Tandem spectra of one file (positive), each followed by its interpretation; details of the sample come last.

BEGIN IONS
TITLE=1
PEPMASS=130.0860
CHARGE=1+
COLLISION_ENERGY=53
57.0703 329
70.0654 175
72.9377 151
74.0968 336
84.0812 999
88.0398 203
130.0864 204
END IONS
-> Ion C6H12NO2+, likely [M+H]+ of C6H11NO2; structure open. Class: Carboxylic acids and derivatives. RT = 886 s.
Chance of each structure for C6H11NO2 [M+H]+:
Pipecolic acid, O=C(O)C1CCCCN1 0.16
2-iminohexanoic acid, CCCCC(=N)C(=O)O 0.04
something else 0.80
Annotated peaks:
57.0703 C4H9+ (C2H3NO2 lost)
70.0654 C4H8N+ (C2H4O2 lost)
74.0968 C4H12N+ (C2O2 lost)
84.0812 C5H10N+ (CH2O2 lost)
88.0398 C3H6NO2+ (C3H6 lost)
130.0864 precursor

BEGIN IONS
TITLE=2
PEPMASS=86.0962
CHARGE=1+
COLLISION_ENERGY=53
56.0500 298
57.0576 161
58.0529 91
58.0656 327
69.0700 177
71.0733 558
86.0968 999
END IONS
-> Ion formula C5H12N+; adduct and structure open. RT = 886 s.
Annotated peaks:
56.0500 C3H6N+ (C2H6 lost)
58.0656 C3H8N+ (C2H4 lost)
69.0700 C5H9+ (NH3 lost)
86.0968 precursor

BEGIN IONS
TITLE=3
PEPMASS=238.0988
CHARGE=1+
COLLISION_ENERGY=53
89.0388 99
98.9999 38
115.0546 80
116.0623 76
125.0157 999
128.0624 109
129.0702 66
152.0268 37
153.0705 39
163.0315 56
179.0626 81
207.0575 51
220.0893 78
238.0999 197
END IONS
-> [M+H]+ of Ketamine (C13H16ClNO); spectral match. CNC1(c2ccccc2Cl)CCCCC1=O. Compound class: Benzene and substituted derivatives. RT = 888 s.
Annotated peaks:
89.0388 C7H5+
98.9999 C5H4Cl+
115.0546 C9H7+
125.0157 C7H6Cl+ chlorobenzyl
128.0624 C10H8+•
129.0702 C10H9+
152.0268 C8H7ClN+ (C5H10O lost)
163.0315 C10H8Cl+ (C3H9NO lost)
238.0999 precursor

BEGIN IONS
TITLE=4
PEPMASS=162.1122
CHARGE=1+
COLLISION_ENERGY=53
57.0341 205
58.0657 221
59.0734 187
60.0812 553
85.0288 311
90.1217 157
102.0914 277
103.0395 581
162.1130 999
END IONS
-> Ion formula C7H16NO3+; adduct and structure open. Class: Organonitrogen compounds. RT = 889 s.
Annotated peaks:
57.0341 C3H5O+
58.0657 C3H8N+
60.0812 C3H10N+
85.0288 C4H5O2+ (C3H11NO lost)
102.0914 C5H12NO+ (C2H4O2 lost)
103.0395 C4H7O3+ (C3H9N lost)
162.1130 precursor

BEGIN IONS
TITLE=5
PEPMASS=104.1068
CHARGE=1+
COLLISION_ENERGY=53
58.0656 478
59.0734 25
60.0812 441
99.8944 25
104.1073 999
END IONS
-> Choline, C[N+](C)(C)CCO; C5H14NO, [M]+. No standard was run. Class: Organonitrogen compounds. RT = 892 s.
Chance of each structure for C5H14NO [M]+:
Choline, C[N+](C)(C)CCO 0.92
something else 0.08
Annotated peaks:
58.0656 C3H8N+ dimethyliminium
60.0812 C3H10N+ protonated trimethylamine
104.1073 precursor

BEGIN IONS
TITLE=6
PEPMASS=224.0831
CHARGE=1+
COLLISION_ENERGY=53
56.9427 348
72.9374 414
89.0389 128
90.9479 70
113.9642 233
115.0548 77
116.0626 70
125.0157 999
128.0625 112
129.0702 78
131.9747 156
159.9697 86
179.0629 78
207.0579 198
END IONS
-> Ion formula C12H15ClNO+; adduct and structure open. Class: Benzene and substituted derivatives. RT = 898 s.
Annotated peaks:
89.0389 C7H5+
115.0548 C9H7+
125.0157 C7H6Cl+ (C5H9NO lost)
128.0625 C10H8+•
129.0702 C10H9+ (C2H6ClNO lost)
179.0629 C11H12Cl+ (CH3NO lost)
207.0579 C12H12ClO+ (NH3 lost)

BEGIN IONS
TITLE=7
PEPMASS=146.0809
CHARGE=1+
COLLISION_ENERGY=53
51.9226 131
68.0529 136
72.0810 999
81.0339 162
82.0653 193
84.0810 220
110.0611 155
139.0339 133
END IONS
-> Ion C6H12NO3+, likely [M+H]+ of C6H11NO3; structure open. RT = 899 s.
Chance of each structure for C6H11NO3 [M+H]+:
3-amino-4-methyl-2-oxopentanoic acid, CC(C)C(N)C(=O)C(=O)O 0.16
N-Isobutyrylglycine, CC(C)C(=O)NCC(=O)O 0.04
something else 0.80
Annotated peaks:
72.0810 C4H10N+ (C2H2O3 lost)
81.0339 C5H5O+ (CH7NO2 lost)
82.0653 C5H8N+ (CH2O2 + H2O lost)
84.0810 C5H10N+ (CH2O3 lost)
110.0611 C6H8NO+ (2 H2O lost)

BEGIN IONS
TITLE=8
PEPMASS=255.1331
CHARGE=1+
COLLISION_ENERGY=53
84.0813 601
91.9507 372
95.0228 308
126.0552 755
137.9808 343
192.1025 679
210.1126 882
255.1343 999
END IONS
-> Ion C12H19N2O4+, likely [M+H]+ of C12H18N2O4; structure open. Class: Carboxylic acids and derivatives. RT = 899 s.
Chance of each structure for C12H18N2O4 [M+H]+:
Pyridosine, Cc1cc(=O)c(O)cn1CCCCC(N)C(=O)O 0.30
Cc1c(O)c(=O)ccn1CCCCC(N)C(=O)O 0.12
Furosine, NC(CCCCNCC(=O)c1ccco1)C(=O)O 0.03
something else 0.55
Annotated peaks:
84.0813 C5H10N+
126.0552 C6H8NO2+
192.1025 C11H14NO2+ (CH5NO2 lost)
210.1126 C11H16NO3+ (CH3NO lost)
255.1343 precursor

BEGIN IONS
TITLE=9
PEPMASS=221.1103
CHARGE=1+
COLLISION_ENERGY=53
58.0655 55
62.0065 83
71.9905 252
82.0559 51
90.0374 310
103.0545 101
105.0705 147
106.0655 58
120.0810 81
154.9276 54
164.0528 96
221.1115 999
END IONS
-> Formula C12H16N2S, ion [M+H]+. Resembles Xylazine (Cc1cccc(C)c1NC1=NCCCS1) but not peak for peak; possibly an isomer. Class: Benzenoids > Benzene and substituted derivatives. RT = 905 s.
Annotated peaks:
58.0655 C3H8N+
62.0065 CH4NS+
71.9905 C2H2NS+
90.0374 C3H8NS+
103.0545 C8H7+
105.0705 C8H9+
106.0655 C7H8N+
120.0810 C8H10N+
164.0528 C9H10NS+ (C3H7N lost)
221.1115 precursor

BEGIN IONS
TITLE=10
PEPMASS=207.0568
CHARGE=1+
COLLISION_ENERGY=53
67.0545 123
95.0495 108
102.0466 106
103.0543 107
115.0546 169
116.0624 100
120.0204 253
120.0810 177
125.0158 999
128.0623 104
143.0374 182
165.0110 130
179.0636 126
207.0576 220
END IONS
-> Formula only (level 4): ion C12H12ClO+; adduct uncertain. RT = 905 s.
Annotated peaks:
67.0545 C5H7+
95.0495 C6H7O+
102.0466 C8H6+•
103.0543 C8H7+
115.0546 C9H7+ (C3H5ClO lost)
116.0624 C9H8+•
125.0158 C7H6Cl+ (C5H6O lost)
128.0623 C10H8+•
165.0110 C9H6ClO+ (C3H6 lost)
179.0636 C11H12Cl+ (CO lost)
207.0576 precursor

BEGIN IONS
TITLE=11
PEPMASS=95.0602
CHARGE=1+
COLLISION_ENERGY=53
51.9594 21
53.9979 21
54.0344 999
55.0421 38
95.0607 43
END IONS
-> Ion formula C5H7N2+; adduct and structure open. Possibly formed in the source. RT = 908 s.
Annotated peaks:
54.0344 C3H4N+ (C2H3N lost)
95.0607 precursor

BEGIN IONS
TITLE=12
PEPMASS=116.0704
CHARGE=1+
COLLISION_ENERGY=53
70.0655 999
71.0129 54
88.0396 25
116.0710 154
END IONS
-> Ion C5H10NO2+, likely [M+H]+ of C5H9NO2; structure open. Class: Carboxylic acids and derivatives. RT = 908 s.
Chance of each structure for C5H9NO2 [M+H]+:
Proline, O=C(O)C1CCCN1 0.41
something else 0.59
Annotated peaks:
70.0655 C4H8N+ (CH2O2 lost)
71.0129 C3H3O2+ (C2H7N lost)
116.0710 precursor

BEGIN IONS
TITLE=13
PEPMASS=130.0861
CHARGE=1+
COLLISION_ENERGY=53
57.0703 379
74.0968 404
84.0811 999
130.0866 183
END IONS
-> Ion formula C6H12NO2+; adduct and structure open. Possibly formed in the source. RT = 908 s.
Annotated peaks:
57.0703 C4H9+ (C2H3NO2 lost)
74.0968 C4H12N+ (C2O2 lost)
84.0811 C5H10N+ (CH2O2 lost)
130.0866 precursor

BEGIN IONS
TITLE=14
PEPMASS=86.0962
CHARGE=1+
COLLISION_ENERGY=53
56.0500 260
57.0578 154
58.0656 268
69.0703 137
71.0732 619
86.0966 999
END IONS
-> Ion formula C5H12N+; adduct and structure open. Class: Organonitrogen compounds. RT = 908 s.
Annotated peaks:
56.0500 C3H6N+ (C2H6 lost)
58.0656 C3H8N+ (C2H4 lost)
69.0703 C5H9+ (NH3 lost)
86.0966 precursor

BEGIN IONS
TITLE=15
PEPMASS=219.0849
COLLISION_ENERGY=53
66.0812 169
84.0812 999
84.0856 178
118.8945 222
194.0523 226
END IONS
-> No annotation. RT = 909 s

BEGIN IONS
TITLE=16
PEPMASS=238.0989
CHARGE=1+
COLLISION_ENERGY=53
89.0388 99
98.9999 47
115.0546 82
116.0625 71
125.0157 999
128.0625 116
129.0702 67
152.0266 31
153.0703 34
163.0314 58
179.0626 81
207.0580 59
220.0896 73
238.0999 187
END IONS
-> [M+H]+ of Ketamine (C13H16ClNO); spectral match. CNC1(c2ccccc2Cl)CCCCC1=O. Belongs to Benzene and substituted derivatives. RT = 911 s.
Annotated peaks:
89.0388 C7H5+
98.9999 C5H4Cl+
115.0546 C9H7+
125.0157 C7H6Cl+ chlorobenzyl
128.0625 C10H8+•
129.0702 C10H9+
152.0266 C8H7ClN+ (C5H10O lost)
163.0314 C10H8Cl+ (C3H9NO lost)
238.0999 precursor

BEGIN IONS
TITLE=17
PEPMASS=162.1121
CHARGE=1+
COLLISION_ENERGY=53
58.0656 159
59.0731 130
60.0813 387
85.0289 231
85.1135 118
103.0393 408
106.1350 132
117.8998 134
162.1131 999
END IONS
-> Ion formula C7H16NO3+; adduct and structure open. RT = 912 s.
Annotated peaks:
58.0656 C3H8N+
60.0813 C3H10N+
85.0289 C4H5O2+ (C3H11NO lost)
103.0393 C4H7O3+ (C3H9N lost)
162.1131 precursor

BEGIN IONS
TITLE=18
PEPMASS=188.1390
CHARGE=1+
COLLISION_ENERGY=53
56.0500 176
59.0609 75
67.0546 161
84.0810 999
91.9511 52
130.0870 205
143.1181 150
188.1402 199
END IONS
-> Putatively NIL (C8H17N3O2, [M+H]+): CC(N)=NCCCCC(N)C(=O)O. (Organic acids and derivatives > Carboxylic acids and derivatives). RT = 912 s.
Annotated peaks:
56.0500 C3H6N+
59.0609 C2H7N2+
67.0546 C5H7+
84.0810 C5H10N+
130.0870 C6H12NO2+ (*CCCCC(N)C(=O)O)
143.1181 C7H15N2O+ (CH3NO lost)
188.1402 precursor

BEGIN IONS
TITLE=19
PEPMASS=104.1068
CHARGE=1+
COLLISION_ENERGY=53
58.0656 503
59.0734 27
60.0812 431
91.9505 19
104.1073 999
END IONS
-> Choline, C[N+](C)(C)CCO; C5H14NO, [M]+. No standard was run. Class: Organonitrogen compounds. RT = 915 s.
Chance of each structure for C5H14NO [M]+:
Choline, C[N+](C)(C)CCO 0.92
something else 0.08
Annotated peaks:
58.0656 C3H8N+ dimethyliminium
60.0812 C3H10N+ protonated trimethylamine
104.1073 precursor

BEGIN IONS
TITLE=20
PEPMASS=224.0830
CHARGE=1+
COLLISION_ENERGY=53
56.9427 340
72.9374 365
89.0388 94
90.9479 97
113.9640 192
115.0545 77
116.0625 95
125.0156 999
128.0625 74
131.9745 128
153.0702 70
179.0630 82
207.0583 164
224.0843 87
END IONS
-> Ion formula C12H15ClNO+; adduct and structure open. Class: Benzene and substituted derivatives. RT = 921 s.
Annotated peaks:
89.0388 C7H5+
115.0545 C9H7+
125.0156 C7H6Cl+ (C5H9NO lost)
179.0630 C11H12Cl+ (CH3NO lost)
207.0583 C12H12ClO+ (NH3 lost)
224.0843 precursor

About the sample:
Organism: Rattus norvegicus
Mass spectrometer: Thermo Q Exactive Orbitrap
Preparation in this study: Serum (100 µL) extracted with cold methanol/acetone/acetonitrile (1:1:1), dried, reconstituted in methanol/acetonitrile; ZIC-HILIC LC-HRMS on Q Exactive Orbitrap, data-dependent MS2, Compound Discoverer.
Sample metadata: material: serum; time: 3 weeks treatment; treatment: fluoxetine; health: control (group housed); dose: 15 mg/kg/day
Dataset: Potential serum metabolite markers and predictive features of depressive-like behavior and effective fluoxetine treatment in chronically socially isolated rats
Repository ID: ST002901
